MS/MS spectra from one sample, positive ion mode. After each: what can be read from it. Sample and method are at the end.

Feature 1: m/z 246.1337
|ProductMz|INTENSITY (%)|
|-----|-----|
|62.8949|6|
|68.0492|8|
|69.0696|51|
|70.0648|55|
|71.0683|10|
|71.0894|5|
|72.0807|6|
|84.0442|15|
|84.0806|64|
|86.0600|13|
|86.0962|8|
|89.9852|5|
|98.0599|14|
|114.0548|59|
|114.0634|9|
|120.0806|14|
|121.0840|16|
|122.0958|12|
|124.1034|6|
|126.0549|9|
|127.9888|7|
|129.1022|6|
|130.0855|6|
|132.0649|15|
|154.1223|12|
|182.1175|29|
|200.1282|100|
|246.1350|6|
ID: Ion C11H20NO5+, likely [M+H]+ of C11H19NO5; structure open. Class: Carboxylic acids and derivatives. Estimated probability 0.99. Elutes at 105 s.
Fragment ions: m/z 68.0492 C4H6N+; m/z 69.0696 C5H9+; m/z 70.0648 C4H8N+; m/z 72.0807 C4H10N+; m/z 84.0442 C4H6NO+; m/z 84.0806 C5H10N+; m/z 86.0600 C4H8NO+; m/z 86.0962 C5H12N+; m/z 98.0599 C5H8NO+; m/z 114.0548 C5H8NO2+; m/z 120.0806 C8H10N+; m/z 122.0958 C8H12N+; m/z 126.0549 C6H8NO2+; m/z 130.0855 C6H12NO2+; m/z 132.0649 C5H10NO3+; m/z 154.1223 C9H16NO+ (C2H4O4 lost); m/z 182.1175 C10H16NO2+ (CH2O2 + H2O lost); m/z 200.1282 C10H18NO3+ (CH2O2 lost); m/z 246.1350 precursor

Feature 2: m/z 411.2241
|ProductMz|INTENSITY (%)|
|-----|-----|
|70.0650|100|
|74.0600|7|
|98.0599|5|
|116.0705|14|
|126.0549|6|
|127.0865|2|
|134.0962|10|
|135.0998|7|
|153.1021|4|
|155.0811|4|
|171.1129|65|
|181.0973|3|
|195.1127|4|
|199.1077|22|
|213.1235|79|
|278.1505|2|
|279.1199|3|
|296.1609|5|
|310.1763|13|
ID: Ion C19H31N4O6+, likely [M+H]+ of C19H30N4O6; structure open. Class: Polypeptides. Estimated probability 1.00. Elutes at 108 s.
Fragment ions: m/z 70.0650 C4H8N+; m/z 74.0600 C3H8NO+; m/z 98.0599 C5H8NO+; m/z 116.0705 C5H10NO2+; m/z 126.0549 C6H8NO2+; m/z 134.0962 C9H12N+; m/z 153.1021 C8H13N2O+; m/z 171.1129 C8H15N2O2+; m/z 199.1077 C9H15N2O3+; m/z 213.1235 C10H17N2O3+; m/z 296.1609 C14H22N3O4+; m/z 310.1763 C15H24N3O4+
Ranked candidates for C19H30N4O6 [M+H]+: 22% CC(O)C(N)C(=O)N1CCCC1C(=O)N1CCCC1C(=O)N1CCCC1C(=O)O (in silico); 78% something else

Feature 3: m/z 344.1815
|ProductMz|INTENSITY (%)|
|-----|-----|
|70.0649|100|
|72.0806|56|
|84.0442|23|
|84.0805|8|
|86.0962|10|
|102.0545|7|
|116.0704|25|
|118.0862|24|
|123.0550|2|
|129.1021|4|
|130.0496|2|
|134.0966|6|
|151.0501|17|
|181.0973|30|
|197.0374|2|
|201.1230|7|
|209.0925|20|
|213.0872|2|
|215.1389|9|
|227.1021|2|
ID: Ion C15H26N3O6+, likely [M+H]+ of C15H25N3O6; structure open. Estimated probability 0.97. Elutes at 111 s.
Fragment ions: m/z 70.0649 C4H8N+; m/z 72.0806 C4H10N+; m/z 84.0442 C4H6NO+; m/z 84.0805 C5H10N+; m/z 86.0962 C5H12N+; m/z 102.0545 C4H8NO2+; m/z 116.0704 C5H10NO2+; m/z 118.0862 C5H12NO2+; m/z 129.1021 C6H13N2O+; m/z 134.0966 C9H12N+; m/z 151.0501 C7H7N2O2+; m/z 181.0973 C9H13N2O2+; m/z 201.1230 C9H17N2O3+; m/z 209.0925 C10H13N2O3+; m/z 215.1389 C10H19N2O3+
Ranked candidates for C15H25N3O6 [M+H]+: 25% Glu-Pro-Val, CC(C)C(NC(=O)C1CCCN1C(=O)C(N)CCC(=O)O)C(=O)O; 12% Glu-Val-Pro, CC(C)C(NC(=O)C(N)CCC(=O)O)C(=O)N1CCCC1C(=O)O; 63% something else

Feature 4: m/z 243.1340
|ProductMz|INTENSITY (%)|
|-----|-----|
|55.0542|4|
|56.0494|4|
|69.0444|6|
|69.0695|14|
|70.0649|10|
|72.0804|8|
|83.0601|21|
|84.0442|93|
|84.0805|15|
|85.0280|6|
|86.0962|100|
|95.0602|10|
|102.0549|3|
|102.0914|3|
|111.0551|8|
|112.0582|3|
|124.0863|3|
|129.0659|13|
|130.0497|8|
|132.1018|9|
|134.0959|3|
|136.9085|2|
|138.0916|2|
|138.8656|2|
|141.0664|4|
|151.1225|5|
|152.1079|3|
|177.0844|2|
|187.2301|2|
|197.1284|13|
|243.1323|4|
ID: Ion C11H19N2O4+, likely [M+H]+ of C11H18N2O4; structure open. Class: Carboxylic acids and derivatives. Estimated probability 0.83. Elutes at 113 s.
Fragment ions: m/z 56.0494 C3H6N+; m/z 69.0444 C3H5N2+; m/z 69.0695 C5H9+; m/z 70.0649 C4H8N+; m/z 72.0804 C4H10N+; m/z 83.0601 C4H7N2+; m/z 84.0442 C4H6NO+; m/z 84.0805 C5H10N+; m/z 85.0280 C4H5O2+; m/z 86.0962 C5H12N+; m/z 95.0602 C5H7N2+; m/z 111.0551 C5H7N2O+; m/z 129.0659 C5H9N2O2+; m/z 130.0497 C5H8NO3+; m/z 132.1018 C6H14NO2+; m/z 151.1225 C9H15N2+ (C2H4O4 lost); m/z 197.1284 C10H17N2O2+ (CH2O2 lost); m/z 243.1323 precursor

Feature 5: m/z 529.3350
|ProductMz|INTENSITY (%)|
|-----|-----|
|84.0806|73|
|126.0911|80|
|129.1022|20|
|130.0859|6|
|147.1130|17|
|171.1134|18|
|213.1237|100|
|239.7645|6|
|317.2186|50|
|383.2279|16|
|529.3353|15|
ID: Ion C24H45N6O7+, likely [M+H]+ of C24H44N6O7; structure open. Estimated probability 0.98. Elutes at 114 s.
Fragment ions: m/z 84.0806 C5H10N+; m/z 126.0911 C7H12NO+; m/z 129.1022 C6H13N2O+; m/z 130.0859 C6H12NO2+; m/z 147.1130 C6H15N2O2+; m/z 171.1134 C8H15N2O2+; m/z 213.1237 C10H17N2O3+; m/z 317.2186 C14H29N4O4+; m/z 383.2279 C18H31N4O5+; m/z 529.3353 precursor

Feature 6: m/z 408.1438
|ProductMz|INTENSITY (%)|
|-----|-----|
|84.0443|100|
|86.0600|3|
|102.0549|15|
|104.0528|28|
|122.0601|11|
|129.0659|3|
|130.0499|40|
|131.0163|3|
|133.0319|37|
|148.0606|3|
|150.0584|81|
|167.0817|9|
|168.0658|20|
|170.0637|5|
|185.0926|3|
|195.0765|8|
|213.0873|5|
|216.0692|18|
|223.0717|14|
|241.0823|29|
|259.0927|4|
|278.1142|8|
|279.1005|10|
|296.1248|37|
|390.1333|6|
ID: Level 3: related to the [M+H]+ ion of gamma-Glutamylmethionine, CSCCC(NC(=O)CCC(N)C(=O)O)C(=O)O, with +C5H7NO3 (+129.0426 Da). Likely C15H25N3O8S, observed as [M+H]+. The link is tentative. Elutes at 116 s.
Fragment ions: m/z 84.0443 C4H6NO+; m/z 86.0600 C4H8NO+; m/z 102.0549 C4H8NO2+; m/z 104.0528 C4H10NS+; m/z 122.0601 C7H8NO+; m/z 130.0499 C5H8NO3+; m/z 131.0163 C5H7O2S+; m/z 133.0319 C5H9O2S+; m/z 150.0584 C5H12NO2S+; m/z 168.0658 C8H10NO3+; m/z 170.0637 C8H12NOS+; m/z 185.0926 C8H13N2O3+; m/z 213.0873 C9H13N2O4+; m/z 216.0692 C9H14NO3S+; m/z 259.0927 C10H15N2O6+; m/z 279.1005 C10H19N2O5S+; m/z 390.1333 C15H24N3O7S+ (H2O lost)

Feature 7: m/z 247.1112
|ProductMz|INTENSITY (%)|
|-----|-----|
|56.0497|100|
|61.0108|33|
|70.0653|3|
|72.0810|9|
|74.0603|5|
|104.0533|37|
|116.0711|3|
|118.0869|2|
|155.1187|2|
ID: The ion is C10H19N2O3S+. Class: Carboxylic acids and derivatives. Estimated probability 1.00. Elutes at 124 s.
Fragment ions: m/z 56.0497 C3H6N+; m/z 61.0108 C2H5S+; m/z 72.0810 C4H10N+; m/z 74.0603 C3H8NO+; m/z 104.0533 C4H10NS+
Ranked candidates for C10H18N2O3S [M+H]+: 45% Methionylproline, CSCCC(N)C(=O)N1CCCC1C(=O)O; 55% something else

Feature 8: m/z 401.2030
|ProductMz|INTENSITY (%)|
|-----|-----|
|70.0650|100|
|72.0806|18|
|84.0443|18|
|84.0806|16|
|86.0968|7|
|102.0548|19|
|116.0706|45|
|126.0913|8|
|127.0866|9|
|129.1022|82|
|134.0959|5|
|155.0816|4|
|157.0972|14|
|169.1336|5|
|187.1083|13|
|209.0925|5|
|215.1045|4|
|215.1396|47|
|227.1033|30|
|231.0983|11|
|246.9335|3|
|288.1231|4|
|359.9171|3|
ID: Ion C17H29N4O7+, likely [M+H]+ of C17H28N4O7; structure open. Class: Polypeptides. Estimated probability 0.92. Elutes at 129 s.
Fragment ions: m/z 70.0650 C4H8N+; m/z 72.0806 C4H10N+; m/z 84.0443 C4H6NO+; m/z 84.0806 C5H10N+; m/z 86.0968 C5H12N+; m/z 102.0548 C4H8NO2+; m/z 116.0706 C5H10NO2+; m/z 126.0913 C7H12NO+; m/z 127.0866 C6H11N2O+; m/z 129.1022 C6H13N2O+; m/z 134.0959 C9H12N+; m/z 155.0816 C7H11N2O2+; m/z 157.0972 C7H13N2O2+; m/z 169.1336 C9H17N2O+; m/z 187.1083 C8H15N2O3+; m/z 209.0925 C10H13N2O3+; m/z 215.1396 C10H19N2O3+
Ranked candidates for C17H28N4O7 [M+H]+: 13% CC(C)C(NC(=O)C1CCCN1C(=O)C(CCC(=O)O)NC(=O)CN)C(=O)O (in silico); 87% something else

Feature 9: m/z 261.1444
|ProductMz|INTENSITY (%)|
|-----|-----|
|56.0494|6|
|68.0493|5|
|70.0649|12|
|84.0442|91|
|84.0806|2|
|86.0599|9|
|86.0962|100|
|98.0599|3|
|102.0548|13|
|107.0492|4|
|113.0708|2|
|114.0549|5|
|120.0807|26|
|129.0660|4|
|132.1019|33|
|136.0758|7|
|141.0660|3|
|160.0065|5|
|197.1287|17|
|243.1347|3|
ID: Ion C11H21N2O5+, likely [M+H]+ of C11H20N2O5; structure open. Class: Carboxylic acids and derivatives. Estimated probability 0.99. Elutes at 131 s.
Fragment ions: m/z 56.0494 C3H6N+; m/z 68.0493 C4H6N+; m/z 70.0649 C4H8N+; m/z 84.0442 C4H6NO+; m/z 86.0599 C4H8NO+; m/z 86.0962 C5H12N+; m/z 102.0548 C4H8NO2+; m/z 114.0549 C5H8NO2+; m/z 120.0807 C8H10N+; m/z 129.0660 C5H9N2O2+; m/z 132.1019 C6H14NO2+; m/z 136.0758 C8H10NO+; m/z 197.1287 C10H17N2O2+ (CH2O2 + H2O lost)
Ranked candidates for C11H20N2O5 [M+H]+: 28% Glu-Leu, CC(C)CC(NC(=O)C(N)CCC(=O)O)C(=O)O; 6% glutamylisoleucine, CCC(C)C(NC(=O)C(N)CCC(=O)O)C(=O)O; 66% something else

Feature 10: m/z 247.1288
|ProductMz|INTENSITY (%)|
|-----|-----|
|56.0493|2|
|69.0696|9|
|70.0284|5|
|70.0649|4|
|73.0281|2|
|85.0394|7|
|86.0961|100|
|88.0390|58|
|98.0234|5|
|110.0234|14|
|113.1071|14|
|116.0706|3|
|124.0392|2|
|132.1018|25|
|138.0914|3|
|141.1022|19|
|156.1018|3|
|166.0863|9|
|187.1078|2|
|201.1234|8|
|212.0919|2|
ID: [M+H]+ of C10H18N2O5. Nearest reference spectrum aspartylleucine, CC(C)CC(NC(=O)C(N)CC(=O)O)C(=O)O; the fit is partial, so an isomer is as likely. Class: Organic acids and derivatives / Carboxylic acids and derivatives. Elutes at 131 s.
Fragment ions: m/z 56.0493 C3H6N+; m/z 69.0696 C5H9+; m/z 70.0284 C3H4NO+; m/z 70.0649 C4H8N+; m/z 85.0394 C3H5N2O+; m/z 86.0961 C5H12N+; m/z 88.0390 C3H6NO2+; m/z 98.0234 C4H4NO2+; m/z 110.0234 C5H4NO2+; m/z 113.1071 C6H13N2+; m/z 116.0706 C5H10NO2+; m/z 124.0392 C6H6NO2+; m/z 132.1018 C6H14NO2+; m/z 141.1022 C7H13N2O+; m/z 156.1018 C8H14NO2+ (C2H5NO3 lost); m/z 166.0863 C9H12NO2+ (CH7NO3 lost); m/z 187.1078 C8H15N2O3+ (C2H4O2 lost); m/z 201.1234 C9H17N2O3+ (CH2O2 lost); m/z 212.0919 C10H14NO4+ (H2O + NH3 lost)

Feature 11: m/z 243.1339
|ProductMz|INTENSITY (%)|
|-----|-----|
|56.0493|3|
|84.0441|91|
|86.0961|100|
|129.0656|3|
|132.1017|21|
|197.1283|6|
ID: The ion is C11H19N2O4+. Class: Carboxylic acids and derivatives. Estimated probability 1.00. Elutes at 131 s.
Fragment ions: m/z 84.0441 C4H6NO+; m/z 86.0961 C5H12N+; m/z 132.1017 C6H14NO2+; m/z 197.1283 C10H17N2O2+ (CH2O2 lost)

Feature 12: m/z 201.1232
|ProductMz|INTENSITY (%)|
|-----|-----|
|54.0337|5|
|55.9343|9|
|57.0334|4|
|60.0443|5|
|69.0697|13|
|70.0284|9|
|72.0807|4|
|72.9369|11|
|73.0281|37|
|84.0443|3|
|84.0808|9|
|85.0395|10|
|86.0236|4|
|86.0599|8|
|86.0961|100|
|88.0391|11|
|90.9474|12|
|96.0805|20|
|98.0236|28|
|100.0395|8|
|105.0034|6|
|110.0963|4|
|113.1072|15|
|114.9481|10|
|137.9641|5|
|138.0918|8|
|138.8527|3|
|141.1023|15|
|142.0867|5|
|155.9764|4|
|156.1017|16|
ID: The ion is C9H17N2O3+. Estimated probability 0.98. Elutes at 132 s.
Fragment ions: m/z 54.0337 C3H4N+; m/z 60.0443 C2H6NO+; m/z 69.0697 C5H9+; m/z 70.0284 C3H4NO+; m/z 72.0807 C4H10N+; m/z 73.0281 C3H5O2+; m/z 84.0808 C5H10N+; m/z 85.0395 C3H5N2O+; m/z 86.0236 C3H4NO2+; m/z 86.0599 C4H8NO+; m/z 86.0961 C5H12N+; m/z 88.0391 C3H6NO2+; m/z 96.0805 C6H10N+; m/z 98.0236 C4H4NO2+; m/z 100.0395 C4H6NO2+; m/z 113.1072 C6H13N2+ (C3H4O3 lost); m/z 138.0918 C8H12NO+ (CH5NO2 lost); m/z 141.1023 C7H13N2O+ (C2H4O2 lost); m/z 142.0867 C7H12NO2+ (C2H5NO lost); m/z 156.1017 C8H14NO2+ (CH3NO lost)
Ranked candidates for C9H16N2O3 [M+H]+: 17% CC(C)CC1N=C(O)C(CO)N=C1O; 83% something else

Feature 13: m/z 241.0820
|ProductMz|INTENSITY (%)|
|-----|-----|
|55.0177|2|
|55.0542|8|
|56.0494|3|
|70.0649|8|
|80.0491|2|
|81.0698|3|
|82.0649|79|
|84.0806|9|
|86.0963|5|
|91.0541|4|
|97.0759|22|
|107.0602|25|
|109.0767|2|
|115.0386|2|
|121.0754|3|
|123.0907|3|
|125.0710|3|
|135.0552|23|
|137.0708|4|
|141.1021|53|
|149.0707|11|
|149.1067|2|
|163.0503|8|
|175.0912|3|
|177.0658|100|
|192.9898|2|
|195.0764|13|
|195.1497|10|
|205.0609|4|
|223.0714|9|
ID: The ion is C10H13N2O5+. Estimated probability 1.00. Elutes at 132 s.
Fragment ions: m/z 55.0542 C4H7+; m/z 70.0649 C4H8N+; m/z 82.0649 C5H8N+; m/z 84.0806 C5H10N+; m/z 97.0759 C5H9N2+; m/z 107.0602 C6H7N2+; m/z 135.0552 C7H7N2O+; m/z 137.0708 C7H9N2O+; m/z 141.1021 C7H13N2O+ (C3O4 lost); m/z 149.0707 C8H9N2O+ (C2H4O4 lost); m/z 163.0503 C8H7N2O2+ (C2H6O3 lost); m/z 177.0658 C9H9N2O2+ (CH2O2 + H2O lost); m/z 195.0764 C9H11N2O3+ (CH2O2 lost); m/z 205.0609 C10H9N2O3+ (2 H2O lost); m/z 223.0714 C10H11N2O4+ (H2O lost)

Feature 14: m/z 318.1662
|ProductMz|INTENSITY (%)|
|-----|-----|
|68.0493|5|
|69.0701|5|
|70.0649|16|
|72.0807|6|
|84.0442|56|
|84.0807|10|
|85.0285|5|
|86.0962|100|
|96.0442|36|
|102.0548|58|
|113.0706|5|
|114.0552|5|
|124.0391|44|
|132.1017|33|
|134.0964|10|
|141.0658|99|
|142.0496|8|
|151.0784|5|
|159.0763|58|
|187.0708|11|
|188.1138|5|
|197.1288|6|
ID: Ion C13H24N3O6+, likely [M+H]+ of C13H23N3O6; structure open. Estimated probability 0.96. Elutes at 133 s.
Fragment ions: m/z 68.0493 C4H6N+; m/z 69.0701 C5H9+; m/z 70.0649 C4H8N+; m/z 72.0807 C4H10N+; m/z 84.0442 C4H6NO+; m/z 84.0807 C5H10N+; m/z 85.0285 C4H5O2+; m/z 86.0962 C5H12N+; m/z 96.0442 C5H6NO+; m/z 102.0548 C4H8NO2+; m/z 113.0706 C5H9N2O+; m/z 114.0552 C5H8NO2+; m/z 124.0391 C6H6NO2+; m/z 132.1017 C6H14NO2+; m/z 134.0964 C9H12N+; m/z 141.0658 C6H9N2O2+; m/z 142.0496 C6H8NO3+; m/z 159.0763 C6H11N2O3+; m/z 187.0708 C7H11N2O4+; m/z 197.1288 C10H17N2O2+
Ranked candidates for C13H23N3O6 [M+H]+: 9% Glu-Gly-Ile, CCC(C)C(NC(=O)CNC(=O)C(N)CCC(=O)O)C(=O)O; 4% Glu-Gly-Leu, CC(C)CC(NC(=O)CNC(=O)C(N)CCC(=O)O)C(=O)O; 4% Gly-Glu-Ile, CCC(C)C(NC(=O)C(CCC(=O)O)NC(=O)CN)C(=O)O; 3% Gly-Glu-Leu, CC(C)CC(NC(=O)C(CCC(=O)O)NC(=O)CN)C(=O)O; 80% something else

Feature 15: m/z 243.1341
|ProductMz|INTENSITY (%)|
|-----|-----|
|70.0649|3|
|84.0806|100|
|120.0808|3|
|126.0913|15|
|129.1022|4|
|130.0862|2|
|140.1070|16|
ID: Ion C11H19N2O4+, likely [M+H]+ of C11H18N2O4; structure open. Class: Carboxylic acids and derivatives. Estimated probability 0.73. Elutes at 133 s.
Fragment ions: m/z 84.0806 C5H10N+; m/z 126.0913 C7H12NO+; m/z 129.1022 C6H13N2O+; m/z 140.1070 C8H14NO+
Ranked candidates for C11H18N2O4 [M+H]+: 5% 2-amino-6-[(2S)-2-aminopent-4-ynoyl]oxyhexanoic acid, C#CCC(N)C(=O)OCCCCC(N)C(=O)O; 4% C#CCOC(=O)N(C)CCCCC(N)C(=O)O (in silico); 4% 2-amino-6-(but-3-ynoxycarbonylamino)hexanoic acid, C#CCCOC(=O)NCCCCC(N)C(=O)O; 3% C#CCOCC(=O)NCCCCC(N)C(=O)O (in silico); 84% something else

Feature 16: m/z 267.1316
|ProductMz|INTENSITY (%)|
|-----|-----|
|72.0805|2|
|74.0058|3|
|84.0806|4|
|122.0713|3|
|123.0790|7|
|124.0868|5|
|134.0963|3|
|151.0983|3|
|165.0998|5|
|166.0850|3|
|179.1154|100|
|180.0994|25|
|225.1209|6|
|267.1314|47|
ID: Ion C11H20N2NaO4+, likely [M+Na]+ of C11H20N2O4; structure open. Class: Carboxylic acids and derivatives. Estimated probability 0.99. Elutes at 135 s.
Fragment ions: m/z 165.0998 C7H14N2NaO+; m/z 179.1154 C8H16N2NaO+ (C3H4O3 lost); m/z 180.0994 C8H15NNaO2+ (C3H5NO2 lost); m/z 225.1209 C9H18N2NaO3+ (C2H2O lost); m/z 267.1314 precursor
Ranked candidates for C11H20N2O4 [M+Na]+: 8% CC(=O)NCCCCCC(NC(C)=O)C(=O)O (in silico); 7% CC(=O)NC(CCCCN(C)C(C)=O)C(=O)O (in silico); 85% something else

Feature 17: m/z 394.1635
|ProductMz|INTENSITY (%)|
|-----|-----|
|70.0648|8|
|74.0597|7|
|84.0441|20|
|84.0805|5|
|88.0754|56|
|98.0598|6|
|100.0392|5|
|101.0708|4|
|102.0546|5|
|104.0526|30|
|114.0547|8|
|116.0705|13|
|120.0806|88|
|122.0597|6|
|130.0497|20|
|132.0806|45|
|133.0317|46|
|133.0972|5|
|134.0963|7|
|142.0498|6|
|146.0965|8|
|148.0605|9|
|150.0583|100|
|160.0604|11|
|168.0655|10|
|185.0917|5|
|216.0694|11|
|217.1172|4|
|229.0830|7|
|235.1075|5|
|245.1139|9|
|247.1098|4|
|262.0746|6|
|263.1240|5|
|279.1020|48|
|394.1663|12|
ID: Level 4: C16H20FN7O4 | [M+H]+. Elutes at 137 s.
Fragment ions: m/z 70.0648 C4H8N+; m/z 74.0597 C3H8NO+; m/z 84.0441 C4H6NO+; m/z 84.0805 C5H10N+; m/z 88.0754 C4H10NO+; m/z 98.0598 C5H8NO+; m/z 100.0392 C4H6NO2+; m/z 102.0546 C4H8NO2+; m/z 114.0547 C5H8NO2+; m/z 116.0705 C5H10NO2+; m/z 120.0806 C8H10N+; m/z 122.0597 C7H8NO+; m/z 130.0497 C5H8NO3+; m/z 132.0806 C9H10N+; m/z 133.0317 C8H4FN+•; m/z 133.0972 C5H13N2O2+; m/z 134.0963 C9H12N+; m/z 142.0498 C6H8NO3+; m/z 148.0605 C5H10NO4+; m/z 150.0583 C8H7FN2+•; m/z 160.0604 C6H10NO4+; m/z 185.0917 C8H13N2O3+; m/z 216.0694 C12H9FN2O+•; m/z 217.1172 C9H17N2O4+; m/z 229.0830 C10H9N6O+; m/z 245.1139 C11H13N6O+; m/z 247.1098 C11H12FN6+; m/z 263.1240 C11H15N6O2+; m/z 394.1663 precursor

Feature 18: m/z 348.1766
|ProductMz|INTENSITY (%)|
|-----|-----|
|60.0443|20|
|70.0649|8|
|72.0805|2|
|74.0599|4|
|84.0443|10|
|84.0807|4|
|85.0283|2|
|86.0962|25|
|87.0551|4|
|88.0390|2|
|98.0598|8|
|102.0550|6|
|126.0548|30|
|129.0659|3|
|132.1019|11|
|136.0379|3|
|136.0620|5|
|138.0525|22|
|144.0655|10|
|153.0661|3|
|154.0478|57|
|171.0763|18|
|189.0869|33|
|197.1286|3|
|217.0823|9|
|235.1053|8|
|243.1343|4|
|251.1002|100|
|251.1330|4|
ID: Ion C14H26N3O7+, likely [M+H]+ of C14H25N3O7; structure open. Estimated probability 0.98. Elutes at 143 s.
Fragment ions: m/z 60.0443 C2H6NO+; m/z 70.0649 C4H8N+; m/z 84.0443 C4H6NO+; m/z 86.0962 C5H12N+; m/z 87.0551 C3H7N2O+; m/z 98.0598 C5H8NO+; m/z 102.0550 C4H8NO2+; m/z 126.0548 C6H8NO2+; m/z 132.1019 C6H14NO2+; m/z 144.0655 C6H10NO3+; m/z 171.0763 C7H11N2O3+; m/z 189.0869 C7H13N2O4+; m/z 217.0823 C8H13N2O5+

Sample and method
Species: Amycolatopsis japonicum
Acquired on: Orbitrap ID-X
Preparation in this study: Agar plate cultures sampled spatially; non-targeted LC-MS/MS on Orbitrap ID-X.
Setting: agar plate
Project: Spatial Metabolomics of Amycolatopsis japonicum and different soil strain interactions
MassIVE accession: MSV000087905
